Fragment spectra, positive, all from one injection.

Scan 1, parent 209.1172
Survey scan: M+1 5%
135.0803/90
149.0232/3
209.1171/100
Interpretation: The ion is C12H17O3+. Confidence 0.96. Retention time: 8.8 min. CE 23.
Peaks:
209.1171 C12H17O3+ precursor
135.0803 C9H11O+ loss of C3H6O2

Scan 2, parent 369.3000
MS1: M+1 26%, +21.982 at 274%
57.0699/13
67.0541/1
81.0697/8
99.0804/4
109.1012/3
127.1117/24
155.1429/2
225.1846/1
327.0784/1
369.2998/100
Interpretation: The ion is C22H41O4+. Likely class: Fatty Acyls. Possibly formed in the source. Confidence 1.00. Retention time: 8.9 min. CE 23.
Peaks:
369.2998 C22H41O4+ precursor
225.1846 C14H25O2+
155.1429 C10H19O+
127.1117 C8H15O+
109.1012 C8H13+
99.0804 C6H11O+
81.0697 C6H9+
67.0541 C5H7+
57.0699 C4H9+

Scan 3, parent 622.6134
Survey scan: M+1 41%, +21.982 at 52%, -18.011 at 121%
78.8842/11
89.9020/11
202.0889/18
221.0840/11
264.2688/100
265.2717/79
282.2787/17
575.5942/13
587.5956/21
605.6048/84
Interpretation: Lipid: Cer 18:1;O2/22:0 (C40H79NO3, [M+H]+). Retention time: 8.9 min. CE 23.
Peaks:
282.2787 C18H36NO+
264.2688 C18H34N+

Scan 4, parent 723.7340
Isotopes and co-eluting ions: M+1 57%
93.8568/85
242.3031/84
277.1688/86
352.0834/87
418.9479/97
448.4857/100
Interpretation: Not annotated. Retention time: 8.9 min. CE 23.

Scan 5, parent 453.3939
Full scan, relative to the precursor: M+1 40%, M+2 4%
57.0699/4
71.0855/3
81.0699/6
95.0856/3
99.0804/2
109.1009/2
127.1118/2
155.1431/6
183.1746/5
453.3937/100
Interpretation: The ion is C28H53O4+. Confidence 0.94. Retention time: 8.9 min. CE 23.
Peaks:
453.3937 C28H53O4+ precursor
183.1746 C12H23O+
155.1431 C10H19O+
127.1118 C8H15O+
109.1009 C8H13+
99.0804 C6H11O+
95.0856 C7H11+
81.0699 C6H9+
71.0855 C5H11+
57.0699 C4H9+

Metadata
Sample origin: Homo sapiens
MS platform: Thermo Orbitrap Exploris 240
Study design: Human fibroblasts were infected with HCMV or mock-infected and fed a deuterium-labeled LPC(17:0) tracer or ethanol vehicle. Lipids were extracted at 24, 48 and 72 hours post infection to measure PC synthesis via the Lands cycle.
Time: 48 hours post infection
Treatment: HCMV infection (TB40/E-GFP)
Strain: HFF-hTERT fibroblasts
Material: cultured fibroblast cells
Study: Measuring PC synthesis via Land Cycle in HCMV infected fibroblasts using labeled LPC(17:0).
